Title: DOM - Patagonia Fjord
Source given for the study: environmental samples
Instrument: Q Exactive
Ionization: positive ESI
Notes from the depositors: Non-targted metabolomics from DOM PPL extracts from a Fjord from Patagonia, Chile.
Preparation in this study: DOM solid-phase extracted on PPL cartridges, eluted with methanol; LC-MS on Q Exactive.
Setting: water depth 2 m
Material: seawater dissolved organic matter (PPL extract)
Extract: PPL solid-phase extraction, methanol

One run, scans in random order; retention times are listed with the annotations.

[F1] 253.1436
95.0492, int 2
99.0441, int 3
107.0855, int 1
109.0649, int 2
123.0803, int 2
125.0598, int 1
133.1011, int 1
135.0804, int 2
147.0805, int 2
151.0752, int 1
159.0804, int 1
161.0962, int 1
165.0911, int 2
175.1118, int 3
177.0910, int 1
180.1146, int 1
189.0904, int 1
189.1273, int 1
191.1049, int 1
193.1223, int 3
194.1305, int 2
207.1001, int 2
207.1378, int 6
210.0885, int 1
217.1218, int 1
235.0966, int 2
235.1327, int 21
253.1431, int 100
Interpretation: Likely formula C14H20O4 ([M+H]+, ion C14H21O4+). Retention time: 4.0 min.
Peak assignments: m/z 253.1431 C14H21O4+ precursor | m/z 235.1327 C14H19O3+ (H2O lost) | m/z 217.1218 C14H17O2+ (2 H2O lost) | m/z 207.1378 C13H19O2+ (CH2O2 lost) | m/z 193.1223 C12H17O2+ (C2H4O2 lost) | m/z 189.1273 C13H17O+ (CH2O2 + H2O lost) | m/z 189.0904 C12H13O2+ (C2H8O2 lost) | m/z 177.0910 C11H13O2+ (C3H8O2 lost) | m/z 175.1118 C12H15O+ (C2H6O3 lost) | m/z 165.0911 C10H13O2+ (C4H8O2 lost) | m/z 161.0962 C11H13O+ (C3H8O3 lost) | m/z 159.0804 C11H11O+ (C3H10O3 lost) | m/z 151.0752 C9H11O2+ | m/z 147.0805 C10H11O+ | m/z 135.0804 C9H11O+ | m/z 125.0598 C7H9O2+ | m/z 109.0649 C7H9O+ | m/z 107.0855 C8H11+ | m/z 99.0441 C5H7O2+ | m/z 95.0492 C6H7O+

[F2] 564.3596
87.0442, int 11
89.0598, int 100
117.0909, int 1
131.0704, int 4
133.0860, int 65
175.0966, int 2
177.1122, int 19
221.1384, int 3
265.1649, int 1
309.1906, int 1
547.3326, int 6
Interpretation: Putatively dodecaethylene glycol (C24H50O13, [M+NH4]+): OCCOCCOCCOCCOCCOCCOCCOCCOCCOCCOCCOCCO. Compound class: Organic oxygen compounds > Organooxygen compounds. Retention time: 4.5 min.
Peak assignments: m/z 547.3326 C24H51O13+ (NH3 lost) | m/z 309.1906 C14H29O7+ (*CCOCCOCCOCCOCCOCCOCCO) | m/z 265.1649 C12H25O6+ (*CCOCCOCCOCCOCCOCCO) | m/z 221.1384 C10H21O5+ (*CCOCCOCCOCCOCCO) | m/z 177.1122 C8H17O4+ (*CCOCCOCCOCCO) | m/z 175.0966 C8H15O4+ | m/z 131.0704 C6H11O3+ | m/z 117.0909 C6H13O2+ | m/z 89.0598 C4H9O2+ (*CCOCCO) | m/z 87.0442 C4H7O2+

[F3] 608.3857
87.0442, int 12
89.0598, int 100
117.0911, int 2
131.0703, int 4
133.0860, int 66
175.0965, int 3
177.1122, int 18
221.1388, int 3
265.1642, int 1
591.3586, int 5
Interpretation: Formula C26H54O14, ion [M+NH4]+. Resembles HO-PEG13-OH (C(COCCOCCOCCOCCOCCO)OCCOCCOCCOCCOCCOCCOCCO) but not peak for peak; possibly an isomer. Retention time: 4.6 min.
Peak assignments: m/z 265.1642 C12H25O6+ | m/z 221.1388 C10H21O5+ | m/z 177.1122 C8H17O4+ | m/z 117.0911 C6H13O2+ | m/z 89.0598 C4H9O2+ | m/z 87.0442 C4H7O2+

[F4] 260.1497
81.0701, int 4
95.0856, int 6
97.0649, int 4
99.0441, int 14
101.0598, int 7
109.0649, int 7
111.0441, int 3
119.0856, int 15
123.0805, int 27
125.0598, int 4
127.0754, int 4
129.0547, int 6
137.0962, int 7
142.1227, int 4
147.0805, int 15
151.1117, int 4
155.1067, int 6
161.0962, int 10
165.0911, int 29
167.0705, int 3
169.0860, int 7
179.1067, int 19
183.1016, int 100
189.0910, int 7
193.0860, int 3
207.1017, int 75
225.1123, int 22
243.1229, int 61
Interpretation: Likely formula C12H18O5 ([M+NH4]+, ion C12H22NO5+). Retention time: 4.8 min.
Peak assignments: m/z 243.1229 C12H19O5+ (NH3 lost) | m/z 225.1123 C12H17O4+ (H2O + NH3 lost) | m/z 207.1017 C12H15O3+ (2 H2O + NH3 lost) | m/z 189.0910 C12H13O2+ (H9NO3 lost) | m/z 183.1016 C10H15O3+ (C2H7NO2 lost) | m/z 179.1067 C11H15O2+ (CH7NO3 lost) | m/z 169.0860 C9H13O3+ (C3H9NO2 lost) | m/z 165.0911 C10H13O2+ (C2H9NO3 lost) | m/z 161.0962 C11H13O+ (CH9NO4 lost) | m/z 155.1067 C9H15O2+ | m/z 147.0805 C10H11O+ | m/z 137.0962 C9H13O+ | m/z 129.0547 C6H9O3+ | m/z 127.0754 C7H11O2+ | m/z 119.0856 C9H11+ | m/z 109.0649 C7H9O+ | m/z 101.0598 C5H9O2+ | m/z 99.0441 C5H7O2+ | m/z 95.0856 C7H11+
Chance of each structure for C12H18O5 [M+NH4]+: O=C(O)CC1CCC2OC3CC2(CCC3O)O1 (0.09) | 8-hydroxy-2,7-dimethyldeca-2,4-dienedioic acid, CC(=CC=CCC(C)C(O)CC(=O)O)C(=O)O (0.04) | none of these (0.87)

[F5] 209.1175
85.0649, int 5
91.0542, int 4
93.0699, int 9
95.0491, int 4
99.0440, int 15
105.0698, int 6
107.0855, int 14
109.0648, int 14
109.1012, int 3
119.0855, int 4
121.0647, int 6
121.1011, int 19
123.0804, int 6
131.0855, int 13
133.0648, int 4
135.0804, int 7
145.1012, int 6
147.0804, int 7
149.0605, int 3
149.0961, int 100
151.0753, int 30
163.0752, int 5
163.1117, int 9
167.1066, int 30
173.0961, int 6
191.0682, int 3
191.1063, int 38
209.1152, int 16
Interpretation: The ion is C12H17O3+. Possibly formed in the source. Retention time: 4.2 min.
Peak assignments: m/z 209.1152 C12H17O3+ precursor | m/z 191.1063 C12H15O2+ (H2O lost) | m/z 173.0961 C12H13O+ (2 H2O lost) | m/z 167.1066 C10H15O2+ (C2H2O lost) | m/z 163.1117 C11H15O+ (CH2O2 lost) | m/z 163.0752 C10H11O2+ (C2H6O lost) | m/z 151.0753 C9H11O2+ (C3H6O lost) | m/z 149.0961 C10H13O+ (C2H4O2 lost) | m/z 147.0804 C10H11O+ (C2H6O2 lost) | m/z 145.1012 C11H13+ (CH2O2 + H2O lost) | m/z 135.0804 C9H11O+ (C3H6O2 lost) | m/z 131.0855 C10H11+ (C2H6O3 lost) | m/z 121.0647 C8H9O+ (C4H8O2 lost) | m/z 119.0855 C9H11+ (C3H6O3 lost) | m/z 109.0648 C7H9O+ | m/z 107.0855 C8H11+ | m/z 105.0698 C8H9+ | m/z 99.0440 C5H7O2+ | m/z 93.0699 C7H9+ | m/z 91.0542 C7H7+ | m/z 85.0649 C5H9O+

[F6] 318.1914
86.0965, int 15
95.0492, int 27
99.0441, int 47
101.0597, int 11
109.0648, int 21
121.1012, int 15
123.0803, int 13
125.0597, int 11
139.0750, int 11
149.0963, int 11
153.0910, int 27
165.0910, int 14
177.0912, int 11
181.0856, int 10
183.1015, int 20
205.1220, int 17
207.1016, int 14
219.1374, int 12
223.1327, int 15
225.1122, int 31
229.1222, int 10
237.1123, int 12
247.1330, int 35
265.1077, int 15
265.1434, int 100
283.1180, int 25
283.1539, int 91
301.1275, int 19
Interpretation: Likely formula C15H24O6 ([M+NH4]+, ion C15H28NO6+). Retention time: 3.9 min.
Peak assignments: m/z 283.1539 C15H23O5+ (H2O + NH3 lost) | m/z 265.1434 C15H21O4+ (2 H2O + NH3 lost) | m/z 247.1330 C15H19O3+ (H9NO3 lost) | m/z 237.1123 C13H17O4+ (C2H11NO2 lost) | m/z 229.1222 C15H17O2+ (H11NO4 lost) | m/z 225.1122 C12H17O4+ (C3H11NO2 lost) | m/z 223.1327 C13H19O3+ (C2H9NO3 lost) | m/z 219.1374 C14H19O2+ (CH9NO4 lost) | m/z 207.1016 C12H15O3+ | m/z 205.1220 C13H17O2+ | m/z 183.1015 C10H15O3+ | m/z 165.0910 C10H13O2+ | m/z 153.0910 C9H13O2+ | m/z 149.0963 C10H13O+ | m/z 139.0750 C8H11O2+ | m/z 125.0597 C7H9O2+ | m/z 109.0648 C7H9O+ | m/z 101.0597 C5H9O2+ | m/z 99.0441 C5H7O2+ | m/z 95.0492 C6H7O+

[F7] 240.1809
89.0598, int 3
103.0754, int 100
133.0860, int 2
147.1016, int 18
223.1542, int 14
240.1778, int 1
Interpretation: [M+NH4]+ of C10H22O5: Tetraglyme, COCCOCCOCCOCCOC. Likely class: Organooxygen compounds. Retention time: 3.8 min.
Peak assignments: m/z 240.1778 C10H26NO5+ precursor | m/z 223.1542 C10H23O5+ (NH3 lost) | m/z 147.1016 C7H15O3+ (*CCOCCOCCOC) | m/z 103.0754 C5H11O2+ (*CCOCCOC)
Chance of each structure for C10H22O5 [M+NH4]+: Tetraglyme, COCCOCCOCCOCCOC (0.97) | none of these (0.03)

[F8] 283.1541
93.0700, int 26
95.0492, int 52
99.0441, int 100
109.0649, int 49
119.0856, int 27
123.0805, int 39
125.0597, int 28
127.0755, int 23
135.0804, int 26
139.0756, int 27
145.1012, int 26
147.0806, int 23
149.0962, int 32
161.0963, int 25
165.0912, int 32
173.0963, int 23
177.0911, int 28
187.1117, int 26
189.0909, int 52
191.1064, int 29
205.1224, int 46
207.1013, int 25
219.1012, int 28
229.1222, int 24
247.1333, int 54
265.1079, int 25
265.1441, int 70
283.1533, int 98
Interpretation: The ion is C15H23O5+. Retention time: 3.9 min.
Peak assignments: m/z 283.1533 C15H23O5+ precursor | m/z 265.1441 C15H21O4+ (H2O lost) | m/z 247.1333 C15H19O3+ (2 H2O lost) | m/z 229.1222 C15H17O2+ (3 H2O lost) | m/z 219.1012 C13H15O3+ (C2H8O2 lost) | m/z 207.1013 C12H15O3+ (C3H8O2 lost) | m/z 205.1224 C13H17O2+ (C2H6O3 lost) | m/z 191.1064 C12H15O2+ (C3H8O3 lost) | m/z 189.0909 C12H13O2+ (C3H10O3 lost) | m/z 187.1117 C13H15O+ (C2H8O4 lost) | m/z 177.0911 C11H13O2+ | m/z 173.0963 C12H13O+ | m/z 165.0912 C10H13O2+ | m/z 161.0963 C11H13O+ | m/z 149.0962 C10H13O+ | m/z 147.0806 C10H11O+ | m/z 145.1012 C11H13+ | m/z 139.0756 C8H11O2+ | m/z 135.0804 C9H11O+ | m/z 127.0755 C7H11O2+ | m/z 125.0597 C7H9O2+ | m/z 119.0856 C9H11+ | m/z 109.0649 C7H9O+ | m/z 99.0441 C5H7O2+ | m/z 95.0492 C6H7O+ | m/z 93.0700 C7H9+

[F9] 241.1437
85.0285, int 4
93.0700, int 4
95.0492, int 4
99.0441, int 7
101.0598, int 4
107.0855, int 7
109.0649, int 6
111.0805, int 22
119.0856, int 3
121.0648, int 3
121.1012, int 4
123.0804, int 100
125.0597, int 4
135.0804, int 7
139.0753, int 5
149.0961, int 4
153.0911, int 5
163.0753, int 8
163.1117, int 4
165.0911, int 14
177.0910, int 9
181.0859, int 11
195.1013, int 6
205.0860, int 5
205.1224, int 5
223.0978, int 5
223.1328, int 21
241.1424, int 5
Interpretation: Likely formula C13H20O4 ([M+H]+, ion C13H21O4+). Retention time: 3.9 min.
Peak assignments: m/z 241.1424 C13H21O4+ precursor | m/z 223.1328 C13H19O3+ (H2O lost) | m/z 205.1224 C13H17O2+ (2 H2O lost) | m/z 195.1013 C11H15O3+ (C2H6O lost) | m/z 181.0859 C10H13O3+ (C3H8O lost) | m/z 177.0910 C11H13O2+ (C2H8O2 lost) | m/z 165.0911 C10H13O2+ (C3H8O2 lost) | m/z 163.1117 C11H15O+ (C2H6O3 lost) | m/z 163.0753 C10H11O2+ (C3H10O2 lost) | m/z 153.0911 C9H13O2+ (C4H8O2 lost) | m/z 149.0961 C10H13O+ (C3H8O3 lost) | m/z 139.0753 C8H11O2+ | m/z 135.0804 C9H11O+ | m/z 125.0597 C7H9O2+ | m/z 111.0805 C7H11O+ | m/z 109.0649 C7H9O+ | m/z 107.0855 C8H11+ | m/z 99.0441 C5H7O2+ | m/z 85.0285 C4H5O2+

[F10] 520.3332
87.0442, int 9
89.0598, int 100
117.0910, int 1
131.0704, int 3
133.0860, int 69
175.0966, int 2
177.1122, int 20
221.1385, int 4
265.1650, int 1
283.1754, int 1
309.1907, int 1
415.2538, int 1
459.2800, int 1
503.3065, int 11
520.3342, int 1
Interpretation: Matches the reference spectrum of undecaethylene glycol. Formula C22H46O12, ion [M+NH4]+, structure O(CCOCCOCCO)CCOCCOCCOCCOCCOCCOCCOCCO. Compound class: Organic oxygen compounds / Organooxygen compounds. Retention time: 4.3 min.
Peak assignments: m/z 520.3342 C22H50NO12+ precursor | m/z 503.3065 C22H47O12+ (NH3 lost) | m/z 221.1385 C10H21O5+ (*CCOCCOCCOCCOCCO) | m/z 177.1122 C8H17O4+ (*CCOCCOCCOCCO) | m/z 175.0966 C8H15O4+ | m/z 131.0704 C6H11O3+ | m/z 89.0598 C4H9O2+ (*CCOCCO) | m/z 87.0442 C4H7O2+

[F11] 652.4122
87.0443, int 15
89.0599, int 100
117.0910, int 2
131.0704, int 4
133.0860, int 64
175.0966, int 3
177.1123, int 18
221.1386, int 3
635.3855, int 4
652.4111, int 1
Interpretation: C28H58O15, [M+NH4]+: HO-PEG14-OH or an isomer (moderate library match). OCCOCCOCCOCCOCCOCCOCCOCCOCCOCCOCCOCCOCCOCCO. Retention time: 4.8 min.
Peak assignments: m/z 652.4111 C28H62NO15+ precursor | m/z 635.3855 C28H59O15+ (NH3 lost) | m/z 221.1386 C10H21O5+ | m/z 177.1123 C8H17O4+ | m/z 175.0966 C8H15O4+ | m/z 131.0704 C6H11O3+ | m/z 117.0910 C6H13O2+ | m/z 89.0599 C4H9O2+ | m/z 87.0443 C4H7O2+

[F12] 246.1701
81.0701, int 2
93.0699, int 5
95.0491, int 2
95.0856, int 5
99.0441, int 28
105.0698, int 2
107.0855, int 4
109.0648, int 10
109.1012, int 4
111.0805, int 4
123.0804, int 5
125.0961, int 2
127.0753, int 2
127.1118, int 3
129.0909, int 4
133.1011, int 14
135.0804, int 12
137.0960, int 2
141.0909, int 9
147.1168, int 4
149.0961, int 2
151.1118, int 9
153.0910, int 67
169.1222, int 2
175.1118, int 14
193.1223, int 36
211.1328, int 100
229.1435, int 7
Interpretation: Likely formula C12H20O4 ([M+NH4]+, ion C12H24NO4+). Retention time: 4.1 min.
Peak assignments: m/z 229.1435 C12H21O4+ (NH3 lost) | m/z 211.1328 C12H19O3+ (H2O + NH3 lost) | m/z 193.1223 C12H17O2+ (2 H2O + NH3 lost) | m/z 175.1118 C12H15O+ (H9NO3 lost) | m/z 153.0910 C9H13O2+ (C3H11NO2 lost) | m/z 151.1118 C10H15O+ (C2H9NO3 lost) | m/z 141.0909 C8H13O2+ | m/z 135.0804 C9H11O+ | m/z 109.1012 C8H13+ | m/z 109.0648 C7H9O+ | m/z 99.0441 C5H7O2+ | m/z 95.0856 C7H11+ | m/z 93.0699 C7H9+

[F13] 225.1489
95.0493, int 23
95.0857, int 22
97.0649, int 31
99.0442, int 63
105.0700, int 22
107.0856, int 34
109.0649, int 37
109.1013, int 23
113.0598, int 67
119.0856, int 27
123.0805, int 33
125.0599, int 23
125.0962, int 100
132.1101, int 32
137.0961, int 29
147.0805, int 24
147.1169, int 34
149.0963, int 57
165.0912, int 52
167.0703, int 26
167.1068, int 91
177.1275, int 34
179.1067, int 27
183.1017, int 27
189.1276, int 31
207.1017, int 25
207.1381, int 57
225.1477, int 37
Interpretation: The ion is C13H21O3+. Retention time: 4.6 min.
Peak assignments: m/z 225.1477 C13H21O3+ precursor | m/z 207.1381 C13H19O2+ (H2O lost) | m/z 189.1276 C13H17O+ (2 H2O lost) | m/z 183.1017 C10H15O3+ (C3H6 lost) | m/z 179.1067 C11H15O2+ (C2H6O lost) | m/z 177.1275 C12H17O+ (CH4O2 lost) | m/z 167.1068 C10H15O2+ (C3H6O lost) | m/z 167.0703 C9H11O3+ (C4H10 lost) | m/z 165.0912 C10H13O2+ (C3H8O lost) | m/z 149.0963 C10H13O+ (C3H8O2 lost) | m/z 147.1169 C11H15+ (C2H6O3 lost) | m/z 147.0805 C10H11O+ (C3H10O2 lost) | m/z 137.0961 C9H13O+ (C4H8O2 lost) | m/z 125.0962 C8H13O+ | m/z 125.0599 C7H9O2+ | m/z 119.0856 C9H11+ | m/z 113.0598 C6H9O2+ | m/z 109.1013 C8H13+ | m/z 109.0649 C7H9O+ | m/z 107.0856 C8H11+ | m/z 105.0700 C8H9+ | m/z 99.0442 C5H7O2+ | m/z 97.0649 C6H9O+ | m/z 95.0857 C7H11+ | m/z 95.0493 C6H7O+

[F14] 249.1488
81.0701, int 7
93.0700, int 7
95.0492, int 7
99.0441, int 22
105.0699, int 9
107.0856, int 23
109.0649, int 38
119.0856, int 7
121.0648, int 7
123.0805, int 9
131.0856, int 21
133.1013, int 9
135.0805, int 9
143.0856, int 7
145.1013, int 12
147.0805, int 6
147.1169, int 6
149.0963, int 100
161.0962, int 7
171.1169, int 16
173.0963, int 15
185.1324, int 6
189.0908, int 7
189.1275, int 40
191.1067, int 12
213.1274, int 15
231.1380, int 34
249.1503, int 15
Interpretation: The ion is C15H21O3+. Retention time: 4.7 min.
Peak assignments: m/z 249.1503 C15H21O3+ precursor | m/z 231.1380 C15H19O2+ (H2O lost) | m/z 213.1274 C15H17O+ (2 H2O lost) | m/z 191.1067 C12H15O2+ (C3H6O lost) | m/z 189.1275 C13H17O+ (C2H4O2 lost) | m/z 189.0908 C12H13O2+ (C3H8O lost) | m/z 185.1324 C14H17+ (CH2O2 + H2O lost) | m/z 173.0963 C12H13O+ (C3H8O2 lost) | m/z 171.1169 C13H15+ (C2H6O3 lost) | m/z 161.0962 C11H13O+ (C4H8O2 lost) | m/z 149.0963 C10H13O+ | m/z 147.1169 C11H15+ | m/z 147.0805 C10H11O+ | m/z 145.1013 C11H13+ | m/z 143.0856 C11H11+ | m/z 135.0805 C9H11O+ | m/z 131.0856 C10H11+ | m/z 121.0648 C8H9O+ | m/z 119.0856 C9H11+ | m/z 109.0649 C7H9O+ | m/z 107.0856 C8H11+ | m/z 105.0699 C8H9+ | m/z 99.0441 C5H7O2+ | m/z 95.0492 C6H7O+ | m/z 93.0700 C7H9+ | m/z 81.0701 C6H9+

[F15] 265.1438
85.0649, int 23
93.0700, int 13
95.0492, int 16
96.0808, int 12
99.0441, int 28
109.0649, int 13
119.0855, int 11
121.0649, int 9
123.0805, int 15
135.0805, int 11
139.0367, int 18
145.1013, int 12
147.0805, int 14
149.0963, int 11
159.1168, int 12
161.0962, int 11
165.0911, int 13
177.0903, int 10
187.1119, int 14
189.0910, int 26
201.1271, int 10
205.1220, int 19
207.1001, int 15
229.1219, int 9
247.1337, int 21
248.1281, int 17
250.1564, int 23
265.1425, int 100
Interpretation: The ion is C15H21O4+. Retention time: 4.5 min.
Peak assignments: m/z 265.1425 C15H21O4+ precursor | m/z 247.1337 C15H19O3+ (H2O lost) | m/z 229.1219 C15H17O2+ (2 H2O lost) | m/z 205.1220 C13H17O2+ (C2H4O2 lost) | m/z 201.1271 C14H17O+ (CH2O2 + H2O lost) | m/z 189.0910 C12H13O2+ (C3H8O2 lost) | m/z 187.1119 C13H15O+ (C2H6O3 lost) | m/z 177.0903 C11H13O2+ (C4H8O2 lost) | m/z 165.0911 C10H13O2+ | m/z 161.0962 C11H13O+ | m/z 159.1168 C12H15+ | m/z 149.0963 C10H13O+ | m/z 147.0805 C10H11O+ | m/z 145.1013 C11H13+ | m/z 135.0805 C9H11O+ | m/z 121.0649 C8H9O+ | m/z 119.0855 C9H11+ | m/z 109.0649 C7H9O+ | m/z 99.0441 C5H7O2+ | m/z 95.0492 C6H7O+ | m/z 93.0700 C7H9+ | m/z 85.0649 C5H9O+

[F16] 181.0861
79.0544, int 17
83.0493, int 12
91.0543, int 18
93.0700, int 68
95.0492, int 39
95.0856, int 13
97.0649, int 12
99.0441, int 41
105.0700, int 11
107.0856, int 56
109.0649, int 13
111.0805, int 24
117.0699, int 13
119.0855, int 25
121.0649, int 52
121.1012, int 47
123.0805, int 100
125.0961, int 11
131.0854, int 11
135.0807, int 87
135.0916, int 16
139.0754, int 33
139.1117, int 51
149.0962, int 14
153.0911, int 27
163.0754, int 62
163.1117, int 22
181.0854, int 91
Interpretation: The ion is C10H13O3+. Retention time: 4.3 min.
Peak assignments: m/z 181.0854 C10H13O3+ precursor | m/z 163.0754 C10H11O2+ (H2O lost) | m/z 153.0911 C9H13O2+ (CO lost) | m/z 139.0754 C8H11O2+ (C2H2O lost) | m/z 135.0807 C9H11O+ (CH2O2 lost) | m/z 125.0961 C8H13O+ (C2O2 lost) | m/z 121.0649 C8H9O+ (C2H4O2 lost) | m/z 119.0855 C9H11+ (CH2O3 lost) | m/z 117.0699 C9H9+ (CH2O2 + H2O lost) | m/z 111.0805 C7H11O+ (C3H2O2 lost) | m/z 109.0649 C7H9O+ (C3H4O2 lost) | m/z 107.0856 C8H11+ (C2H2O3 lost) | m/z 105.0700 C8H9+ (C2H4O3 lost) | m/z 99.0441 C5H7O2+ (C5H6O lost) | m/z 97.0649 C6H9O+ (C4H4O2 lost) | m/z 95.0856 C7H11+ (C3H2O3 lost) | m/z 95.0492 C6H7O+ (C4H6O2 lost) | m/z 93.0700 C7H9+ (C3H4O3 lost) | m/z 91.0543 C7H7+ (C3H6O3 lost) | m/z 83.0493 C5H7O+ (C5H6O2 lost) | m/z 79.0544 C6H7+

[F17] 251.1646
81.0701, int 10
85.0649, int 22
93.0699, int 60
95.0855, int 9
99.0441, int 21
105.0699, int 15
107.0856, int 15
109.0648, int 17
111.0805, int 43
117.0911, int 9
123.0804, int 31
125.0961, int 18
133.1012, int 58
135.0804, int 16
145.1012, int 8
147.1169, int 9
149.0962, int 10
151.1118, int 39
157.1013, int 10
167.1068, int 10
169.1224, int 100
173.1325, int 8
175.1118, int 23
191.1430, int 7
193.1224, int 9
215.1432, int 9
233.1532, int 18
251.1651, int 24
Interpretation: The ion is C15H23O3+. Retention time: 4.4 min.
Peak assignments: m/z 251.1651 C15H23O3+ precursor | m/z 233.1532 C15H21O2+ (H2O lost) | m/z 215.1432 C15H19O+ (2 H2O lost) | m/z 193.1224 C12H17O2+ (C3H6O lost) | m/z 191.1430 C13H19O+ (C2H4O2 lost) | m/z 175.1118 C12H15O+ (C3H8O2 lost) | m/z 173.1325 C13H17+ (C2H6O3 lost) | m/z 169.1224 C10H17O2+ (C5H6O lost) | m/z 167.1068 C10H15O2+ (C5H8O lost) | m/z 157.1013 C12H13+ (C3H10O3 lost) | m/z 151.1118 C10H15O+ | m/z 149.0962 C10H13O+ | m/z 147.1169 C11H15+ | m/z 145.1012 C11H13+ | m/z 135.0804 C9H11O+ | m/z 125.0961 C8H13O+ | m/z 117.0911 C6H13O2+ | m/z 111.0805 C7H11O+ | m/z 109.0648 C7H9O+ | m/z 107.0856 C8H11+ | m/z 105.0699 C8H9+ | m/z 99.0441 C5H7O2+ | m/z 95.0855 C7H11+ | m/z 93.0699 C7H9+ | m/z 85.0649 C5H9O+ | m/z 81.0701 C6H9+

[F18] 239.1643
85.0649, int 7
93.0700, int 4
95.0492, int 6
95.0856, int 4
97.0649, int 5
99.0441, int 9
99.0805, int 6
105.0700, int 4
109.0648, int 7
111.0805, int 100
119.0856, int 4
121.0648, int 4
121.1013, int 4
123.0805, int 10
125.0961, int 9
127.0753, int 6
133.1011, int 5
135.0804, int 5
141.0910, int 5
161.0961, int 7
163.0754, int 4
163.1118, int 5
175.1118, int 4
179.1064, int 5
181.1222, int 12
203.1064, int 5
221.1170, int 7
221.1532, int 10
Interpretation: The ion is C14H23O3+. Retention time: 4.0 min.
Peak assignments: m/z 221.1532 C14H21O2+ (H2O lost) | m/z 181.1222 C11H17O2+ (C3H6O lost) | m/z 179.1064 C11H15O2+ (C3H8O lost) | m/z 175.1118 C12H15O+ (C2H8O2 lost) | m/z 163.1118 C11H15O+ (C3H8O2 lost) | m/z 161.0961 C11H13O+ (C3H10O2 lost) | m/z 141.0910 C8H13O2+ (C6H10O lost) | m/z 135.0804 C9H11O+ | m/z 127.0753 C7H11O2+ | m/z 125.0961 C8H13O+ | m/z 119.0856 C9H11+ | m/z 111.0805 C7H11O+ | m/z 109.0648 C7H9O+ | m/z 99.0805 C6H11O+ | m/z 99.0441 C5H7O2+ | m/z 97.0649 C6H9O+ | m/z 95.0492 C6H7O+ | m/z 93.0700 C7H9+ | m/z 85.0649 C5H9O+
